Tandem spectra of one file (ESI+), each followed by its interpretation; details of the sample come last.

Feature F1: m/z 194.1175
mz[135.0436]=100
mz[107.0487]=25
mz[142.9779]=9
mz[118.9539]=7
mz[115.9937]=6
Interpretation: Ion formula C11H16NO2+; adduct and structure open. Estimated probability 0.99. RT 1.0 min.
Annotated peaks: 107.0487: C7H7O+ loss of C4H9NO; 135.0436: C8H7O2+ loss of C3H9N

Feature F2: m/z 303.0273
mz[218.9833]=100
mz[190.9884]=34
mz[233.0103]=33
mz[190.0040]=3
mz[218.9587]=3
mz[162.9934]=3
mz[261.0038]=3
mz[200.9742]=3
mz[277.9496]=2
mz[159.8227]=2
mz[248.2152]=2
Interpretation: No confident match or formula. RT 1.3 min.

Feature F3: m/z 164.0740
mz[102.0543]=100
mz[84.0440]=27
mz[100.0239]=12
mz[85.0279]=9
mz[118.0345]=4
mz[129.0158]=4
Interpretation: Ion formula C6H14NO2S+; adduct and structure open. Estimated probability 0.99. RT 1.5 min.
Annotated peaks: 84.0440: C4H6NO+ loss of C2H8OS; 85.0279: C4H5O2+ loss of C2H9NS; 102.0543: C4H8NO2+ loss of C2H6S

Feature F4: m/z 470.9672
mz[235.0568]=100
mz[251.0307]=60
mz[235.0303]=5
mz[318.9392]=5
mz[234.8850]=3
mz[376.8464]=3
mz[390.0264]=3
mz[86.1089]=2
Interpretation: Unknown. RT 1.6 min.

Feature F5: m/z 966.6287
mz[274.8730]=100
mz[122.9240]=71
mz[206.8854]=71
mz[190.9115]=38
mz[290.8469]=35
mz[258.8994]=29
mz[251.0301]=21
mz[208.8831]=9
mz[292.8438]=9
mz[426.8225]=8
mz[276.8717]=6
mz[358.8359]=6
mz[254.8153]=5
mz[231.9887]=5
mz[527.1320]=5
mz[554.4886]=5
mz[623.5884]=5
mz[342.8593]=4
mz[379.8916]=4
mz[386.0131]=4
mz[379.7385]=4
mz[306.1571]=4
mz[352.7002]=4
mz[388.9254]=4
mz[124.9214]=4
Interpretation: Unknown. RT 1.6 min.

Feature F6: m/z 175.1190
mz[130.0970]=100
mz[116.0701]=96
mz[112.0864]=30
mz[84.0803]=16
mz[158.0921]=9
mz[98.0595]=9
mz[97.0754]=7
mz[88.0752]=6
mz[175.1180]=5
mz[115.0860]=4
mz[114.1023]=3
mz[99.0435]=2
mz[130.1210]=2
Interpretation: [M+H]+ of C6H14N4O2: Arginine, NC(N)=NCCCC(N)C(=O)O. Class: Carboxylic acids and derivatives. Estimated probability 0.91. RT 1.6 min.
Annotated peaks: 84.0803: C5H10N+ loss of CH5N3O2; 88.0752: C4H10NO+ loss of C2H5N3O; 97.0754: C5H9N2+ loss of CH6N2O2; 98.0595: C5H8NO+ loss of CH7N3O; 112.0864: C5H10N3+ loss of CH5NO2; 116.0701: C5H10NO2+ loss of CH5N3; 130.0970: C5H12N3O+ loss of CH3NO; 158.0921: C6H12N3O2+ loss of NH3; 175.1180: C6H15N4O2+ (precursor)
Possible structures for C6H14N4O2 [M+H]+ (probability): Arginine, NC(N)=NCCCC(N)C(=O)O: 0.91; not listed: 0.09

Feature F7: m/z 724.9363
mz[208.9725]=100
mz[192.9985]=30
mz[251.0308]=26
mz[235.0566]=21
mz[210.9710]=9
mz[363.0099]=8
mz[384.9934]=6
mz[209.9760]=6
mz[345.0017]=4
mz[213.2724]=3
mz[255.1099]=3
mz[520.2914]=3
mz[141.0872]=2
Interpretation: Not annotated. RT 1.6 min.

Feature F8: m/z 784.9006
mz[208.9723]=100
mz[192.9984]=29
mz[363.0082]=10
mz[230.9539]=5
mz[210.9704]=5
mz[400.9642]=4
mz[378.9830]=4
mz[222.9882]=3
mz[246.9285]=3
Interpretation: No annotation. RT 1.7 min.

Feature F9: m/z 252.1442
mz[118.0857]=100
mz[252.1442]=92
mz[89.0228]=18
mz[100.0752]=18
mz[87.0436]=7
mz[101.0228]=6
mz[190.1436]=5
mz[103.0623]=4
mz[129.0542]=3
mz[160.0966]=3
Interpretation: Ion formula probably C10H22NO6+. Estimated probability 0.60. RT 1.7 min.
Annotated peaks: 87.0436: C4H7O2+; 89.0228: C3H5O3+; 100.0752: C5H10NO+; 101.0228: C4H5O3+; 118.0857: C5H12NO2+; 190.1436: C9H20NO3+ loss of CH2O3; 252.1442: C10H22NO6+ (precursor)

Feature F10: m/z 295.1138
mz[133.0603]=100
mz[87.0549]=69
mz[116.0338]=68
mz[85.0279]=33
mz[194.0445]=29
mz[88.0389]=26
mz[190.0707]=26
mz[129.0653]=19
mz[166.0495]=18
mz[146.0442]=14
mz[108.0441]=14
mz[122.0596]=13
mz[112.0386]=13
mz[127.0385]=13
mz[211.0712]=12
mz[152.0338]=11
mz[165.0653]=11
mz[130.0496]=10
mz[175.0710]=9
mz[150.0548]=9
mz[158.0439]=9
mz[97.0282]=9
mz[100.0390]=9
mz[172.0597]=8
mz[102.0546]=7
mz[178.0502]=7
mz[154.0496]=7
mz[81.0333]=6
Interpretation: C10H19N2O8+; most likely C10H18N2O8 as [M+H]+. No structure assigned. Class: Carboxylic acids and derivatives. Estimated probability 1.00. RT 1.7 min.
Annotated peaks: 81.0333: C5H5O+; 85.0279: C4H5O2+; 87.0549: C3H7N2O+; 88.0389: C3H6NO2+; 97.0282: C5H5O2+; 100.0390: C4H6NO2+; 102.0546: C4H8NO2+; 108.0441: C6H6NO+; 112.0386: C5H6NO2+; 116.0338: C4H6NO3+; 122.0596: C7H8NO+; 127.0385: C6H7O3+; 129.0653: C5H9N2O2+; 130.0496: C5H8NO3+; 133.0603: C4H9N2O3+; 146.0442: C5H8NO4+; 150.0548: C8H8NO2+; 152.0338: C7H6NO3+; 154.0496: C7H8NO3+; 158.0439: C6H8NO4+; 165.0653: C8H9N2O2+; 166.0495: C8H8NO3+; 172.0597: C7H10NO4+; 175.0710: C6H11N2O4+; 178.0502: C9H8NO3+; 190.0707: C7H12NO5+; 194.0445: C9H8NO4+; 211.0712: C9H11N2O4+ loss of CH8O4
Possible structures for C10H18N2O8 [M+H]+ (probability): NC(=O)CC(NC1OC(CO)C(O)C(O)C1O)C(=O)O: 0.14; not listed: 0.86

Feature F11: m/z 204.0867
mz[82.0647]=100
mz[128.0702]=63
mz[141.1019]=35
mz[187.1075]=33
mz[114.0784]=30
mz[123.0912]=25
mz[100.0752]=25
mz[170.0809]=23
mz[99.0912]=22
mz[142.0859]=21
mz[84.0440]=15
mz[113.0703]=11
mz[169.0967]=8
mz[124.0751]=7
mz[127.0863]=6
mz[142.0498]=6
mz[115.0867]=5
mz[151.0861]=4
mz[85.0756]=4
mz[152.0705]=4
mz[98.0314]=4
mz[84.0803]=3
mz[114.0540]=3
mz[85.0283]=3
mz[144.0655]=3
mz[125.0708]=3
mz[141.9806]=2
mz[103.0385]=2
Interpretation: Ion formula C8H14NO5+; adduct and structure open. Estimated probability 0.99. RT 1.7 min.
Annotated peaks: 82.0647: C5H8N+; 84.0440: C4H6NO+; 100.0752: C5H10NO+; 124.0751: C7H10NO+ loss of CH4O4; 128.0702: C6H10NO2+ loss of C2H4O3; 142.0498: C6H8NO3+ loss of C2H6O2; 142.0859: C7H12NO2+ loss of CH2O3

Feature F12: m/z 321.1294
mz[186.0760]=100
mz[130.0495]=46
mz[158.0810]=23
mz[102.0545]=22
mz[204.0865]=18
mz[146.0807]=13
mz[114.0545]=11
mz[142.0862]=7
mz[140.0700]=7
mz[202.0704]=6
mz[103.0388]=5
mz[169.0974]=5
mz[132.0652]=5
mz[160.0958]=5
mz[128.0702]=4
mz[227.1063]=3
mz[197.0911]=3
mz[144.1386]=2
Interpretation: C12H21N2O8+; most likely C12H20N2O8 as [M+H]+. No structure assigned. Class: Carboxylic acids and derivatives. Estimated probability 0.98. RT 1.7 min.
Annotated peaks: 102.0545: C4H8NO2+; 103.0388: C4H7O3+; 114.0545: C5H8NO2+; 128.0702: C6H10NO2+; 130.0495: C5H8NO3+; 132.0652: C5H10NO3+; 140.0700: C7H10NO2+; 142.0862: C7H12NO2+; 146.0807: C6H12NO3+; 158.0810: C7H12NO3+; 160.0958: C7H14NO3+; 169.0974: C8H13N2O2+; 186.0760: C8H12NO4+; 202.0704: C8H12NO5+; 204.0865: C8H14NO5+
Possible structures for C12H20N2O8 [M+H]+ (probability): 3-epi-3-hydroxy-2'-deoxymugineic acid, O=C(O)C(O)CCNC(CCN1CC(O)C1C(=O)O)C(=O)O: 0.15; not listed: 0.85

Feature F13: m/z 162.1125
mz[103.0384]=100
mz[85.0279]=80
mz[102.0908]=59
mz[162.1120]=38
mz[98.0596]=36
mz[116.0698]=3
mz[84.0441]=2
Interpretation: Ion formula C7H16NO3+; adduct and structure open. Estimated probability 1.00. RT 1.7 min.
Annotated peaks: 85.0279: C4H5O2+ loss of C3H11NO; 98.0596: C5H8NO+ loss of C2H8O2; 102.0908: C5H12NO+ loss of C2H4O2; 103.0384: C4H7O3+ loss of C3H9N; 162.1120: C7H16NO3+ (precursor)

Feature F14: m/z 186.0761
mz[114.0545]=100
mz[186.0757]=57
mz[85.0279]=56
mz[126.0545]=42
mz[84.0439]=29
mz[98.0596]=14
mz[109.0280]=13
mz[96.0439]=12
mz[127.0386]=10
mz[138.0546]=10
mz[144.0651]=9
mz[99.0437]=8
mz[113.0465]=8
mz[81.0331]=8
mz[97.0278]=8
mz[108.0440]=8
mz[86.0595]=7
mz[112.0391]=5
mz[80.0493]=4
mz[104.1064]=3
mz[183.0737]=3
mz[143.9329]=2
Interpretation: Ion formula C8H12NO4+; adduct and structure open. Estimated probability 1.00. RT 1.8 min.
Annotated peaks: 81.0331: C5H5O+; 84.0439: C4H6NO+; 85.0279: C4H5O2+; 86.0595: C4H8NO+; 96.0439: C5H6NO+ loss of C3H6O3; 97.0278: C5H5O2+ loss of C3H7NO2; 98.0596: C5H8NO+ loss of C3H4O3; 99.0437: C5H7O2+ loss of C3H5NO2; 108.0440: C6H6NO+ loss of C2H6O3; 109.0280: C6H5O2+ loss of C2H7NO2; 112.0391: C5H6NO2+ loss of C3H6O2; 114.0545: C5H8NO2+ loss of C3H4O2; 126.0545: C6H8NO2+ loss of C2H4O2; 127.0386: C6H7O3+ loss of C2H5NO; 138.0546: C7H8NO2+ loss of CH4O2; 144.0651: C6H10NO3+ loss of C2H2O; 186.0757: C8H12NO4+ (precursor)

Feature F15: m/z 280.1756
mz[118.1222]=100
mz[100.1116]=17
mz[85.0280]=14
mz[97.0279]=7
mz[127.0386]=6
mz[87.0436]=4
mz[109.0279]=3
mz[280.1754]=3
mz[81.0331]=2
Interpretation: Ion formula C12H26NO6+; adduct and structure open. Estimated probability 1.00. RT 1.8 min.
Annotated peaks: 85.0280: C4H5O2+; 97.0279: C5H5O2+; 100.1116: C6H14N+; 118.1222: C6H16NO+; 127.0386: C6H7O3+; 280.1754: C12H26NO6+ (precursor)

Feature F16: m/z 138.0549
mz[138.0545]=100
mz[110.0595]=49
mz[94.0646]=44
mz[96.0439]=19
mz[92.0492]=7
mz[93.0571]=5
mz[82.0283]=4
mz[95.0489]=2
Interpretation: Ion formula C7H8NO2+; adduct and structure open. Class: Pyridines and derivatives. Estimated probability 1.00. RT 1.8 min.
Annotated peaks: 82.0283: C4H4NO+ loss of C3H4O; 92.0492: C6H6N+ loss of CH2O2; 94.0646: C6H8N+ loss of CO2; 95.0489: C6H7O+ loss of HNCO; 96.0439: C5H6NO+ loss of C2H2O; 110.0595: C6H8NO+ loss of CO; 138.0545: C7H8NO2+ (precursor)

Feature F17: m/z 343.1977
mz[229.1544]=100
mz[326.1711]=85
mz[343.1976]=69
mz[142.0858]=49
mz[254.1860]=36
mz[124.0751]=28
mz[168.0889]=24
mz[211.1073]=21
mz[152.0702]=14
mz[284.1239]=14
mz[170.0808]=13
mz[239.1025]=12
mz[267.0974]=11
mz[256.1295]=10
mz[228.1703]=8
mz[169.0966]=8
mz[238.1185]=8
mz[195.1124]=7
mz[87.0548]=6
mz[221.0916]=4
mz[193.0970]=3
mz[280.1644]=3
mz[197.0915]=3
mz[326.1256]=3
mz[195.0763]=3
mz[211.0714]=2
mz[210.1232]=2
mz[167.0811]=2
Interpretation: Ion formula C15H27N4O5+; adduct and structure open. Estimated probability 0.94. RT 1.8 min.
Annotated peaks: 87.0548: C3H7N2O+; 124.0751: C7H10NO+; 142.0858: C7H12NO2+; 152.0702: C8H10NO2+; 168.0889: C8H12N2O2+•; 169.0966: C8H13N2O2+; 170.0808: C8H12NO3+; 195.1124: C10H15N2O2+; 211.1073: C10H15N2O3+; 228.1703: C11H22N3O2+; 229.1544: C11H21N2O3+; 238.1185: C11H16N3O3+; 239.1025: C11H15N2O4+; 254.1860: C13H24N3O2+ loss of C2H3NO3; 284.1239: C12H18N3O5+ loss of C3H9N; 343.1976: C15H27N4O5+ (precursor)

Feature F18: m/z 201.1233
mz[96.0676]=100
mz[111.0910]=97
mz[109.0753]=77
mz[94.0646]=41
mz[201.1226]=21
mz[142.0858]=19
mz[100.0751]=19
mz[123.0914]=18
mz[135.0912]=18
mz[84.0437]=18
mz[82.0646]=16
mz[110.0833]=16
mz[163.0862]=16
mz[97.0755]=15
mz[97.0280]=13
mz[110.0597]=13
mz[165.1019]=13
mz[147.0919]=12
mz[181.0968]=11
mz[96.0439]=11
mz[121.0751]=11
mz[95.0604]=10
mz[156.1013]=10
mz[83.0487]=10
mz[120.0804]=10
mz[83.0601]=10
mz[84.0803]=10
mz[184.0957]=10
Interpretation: C9H17N2O3+; most likely C9H16N2O3 as [M+H]+. No structure assigned. Estimated probability 0.80. RT 1.8 min.
Annotated peaks: 82.0646: C5H8N+; 83.0487: C5H7O+; 83.0601: C4H7N2+; 84.0437: C4H6NO+; 84.0803: C5H10N+; 94.0646: C6H8N+; 95.0604: C5H7N2+; 96.0439: C5H6NO+; 97.0280: C5H5O2+; 97.0755: C5H9N2+; 100.0751: C5H10NO+; 109.0753: C6H9N2+ loss of C3H8O3; 110.0597: C6H8NO+ loss of C3H9NO2; 111.0910: C6H11N2+ loss of C3H6O3; 120.0804: C8H10N+ loss of CH7NO3; 121.0751: C7H9N2+ loss of C2H8O3; 123.0914: C7H11N2+ loss of C2H6O3; 135.0912: C8H11N2+ loss of CH6O3; 142.0858: C7H12NO2+ loss of C2H5NO; 147.0919: C9H11N2+ loss of 3 H2O; 156.1013: C8H14NO2+ loss of CH3NO; 165.1019: C9H13N2O+ loss of 2 H2O; 184.0957: C9H14NO3+ loss of NH3; 201.1226: C9H17N2O3+ (precursor)

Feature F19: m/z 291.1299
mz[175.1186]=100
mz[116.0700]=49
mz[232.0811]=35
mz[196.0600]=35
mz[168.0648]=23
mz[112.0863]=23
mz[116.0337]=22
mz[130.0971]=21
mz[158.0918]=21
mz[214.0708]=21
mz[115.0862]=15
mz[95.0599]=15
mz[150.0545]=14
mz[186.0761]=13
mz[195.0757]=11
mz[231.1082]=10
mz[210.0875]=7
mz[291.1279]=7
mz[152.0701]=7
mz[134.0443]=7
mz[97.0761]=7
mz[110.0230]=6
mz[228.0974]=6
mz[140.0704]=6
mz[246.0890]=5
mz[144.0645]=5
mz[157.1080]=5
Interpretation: C10H19N4O6+; most likely C10H18N4O6 as [M+H]+. No structure assigned. Class: Carboxylic acids and derivatives. Estimated probability 0.94. RT 1.8 min.
Annotated peaks: 95.0599: C5H7N2+; 97.0761: C5H9N2+; 110.0230: C5H4NO2+; 112.0863: C5H10N3+; 115.0862: C5H11N2O+; 116.0337: C4H6NO3+; 116.0700: C5H10NO2+; 130.0971: C5H12N3O+; 134.0443: C4H8NO4+; 140.0704: C7H10NO2+; 144.0645: C6H10NO3+; 150.0545: C8H8NO2+; 152.0701: C8H10NO2+; 157.1080: C6H13N4O+; 158.0918: C6H12N3O2+; 168.0648: C8H10NO3+; 175.1186: C6H15N4O2+; 186.0761: C8H12NO4+; 195.0757: C9H11N2O3+ loss of CH8N2O3; 196.0600: C9H10NO4+ loss of CH9N3O2; 210.0875: C9H12N3O3+ loss of CH7NO3; 214.0708: C9H12NO5+ loss of CH7N3O; 228.0974: C9H14N3O4+ loss of CH5NO2; 231.1082: C8H15N4O4+ loss of C2H4O2; 232.0811: C9H14NO6+ loss of CH5N3; 291.1279: C10H19N4O6+ (precursor)

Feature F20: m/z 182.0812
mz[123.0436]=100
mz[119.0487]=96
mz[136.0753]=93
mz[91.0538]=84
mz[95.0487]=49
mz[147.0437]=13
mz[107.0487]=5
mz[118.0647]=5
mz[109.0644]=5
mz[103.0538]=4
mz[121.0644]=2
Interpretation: Tyrosine, C9H11NO3, [M+H]+, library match (level 2). SMILES NC(Cc1ccc(O)cc1)C(=O)O. Belongs to Organic acids and derivatives > Carboxylic acids and derivatives. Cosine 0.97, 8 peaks. RT 1.9 min.
Annotated peaks: 91.0538: C7H7+ benzyl/tropylium; 95.0487: C6H7O+ loss of C3H5NO2; 103.0538: C8H7+ loss of CH5NO3; 118.0647: C8H8N+ loss of CH2O2 + H2O; 119.0487: C8H7O+ loss of CH5NO2; 123.0436: C7H7O2+ loss of C2H5NO; 136.0753: C8H10NO+ tyrosine immonium; 147.0437: C9H7O2+ loss of H2O + NH3

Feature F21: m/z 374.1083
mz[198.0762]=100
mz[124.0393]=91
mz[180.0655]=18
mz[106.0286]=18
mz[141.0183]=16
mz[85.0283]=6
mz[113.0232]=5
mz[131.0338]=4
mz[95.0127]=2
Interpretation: C15H20NO10+; most likely C15H19NO10 as [M+H]+. No structure assigned. Class: Organooxygen compounds. Estimated probability 0.97. RT 1.9 min.
Annotated peaks: 85.0283: C4H5O2+; 106.0286: C6H4NO+; 113.0232: C5H5O3+; 124.0393: C6H6NO2+; 141.0183: C6H5O4+; 180.0655: C9H10NO3+; 198.0762: C9H12NO4+
Possible structures for C15H19NO10 [M+H]+ (probability): O=C(OCC(O)COC1OC(C(=O)O)C(O)C(O)C1O)c1cccnc1 (in silico): 0.15; O=C(OCC(CO)OC1OC(C(=O)O)C(O)C(O)C1O)c1cccnc1 (in silico): 0.06; not listed: 0.79

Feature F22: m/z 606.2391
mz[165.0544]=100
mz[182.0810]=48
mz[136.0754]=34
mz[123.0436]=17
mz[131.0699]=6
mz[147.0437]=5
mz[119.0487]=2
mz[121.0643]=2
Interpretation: Ion formula probably C26H40NO15+. Estimated probability 0.79. RT 1.9 min.
Annotated peaks: 123.0436: C7H7O2+; 131.0699: C6H11O3+; 136.0754: C8H10NO+; 147.0437: C9H7O2+; 165.0544: C9H9O3+; 182.0810: C9H12NO3+

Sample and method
Organism: Sorghum bicolor
Instrument: Orbitrap Fusion
Study design: Sorghum root metabolomics in response to colonization by arbuscular mycorrhizal fungi. Two sorghum accessions were inoculated with different mycorrhizal species or a mixture, and compared with non-inoculated roots.
Sample metadata: method: HSS T3 reversed-phase LC, positive ESI, Orbitrap Fusion; material: root; strain: accession PI29
Title: Sorghum Root Metabolomics
Keywords: Sorghum, root, plant
Accession: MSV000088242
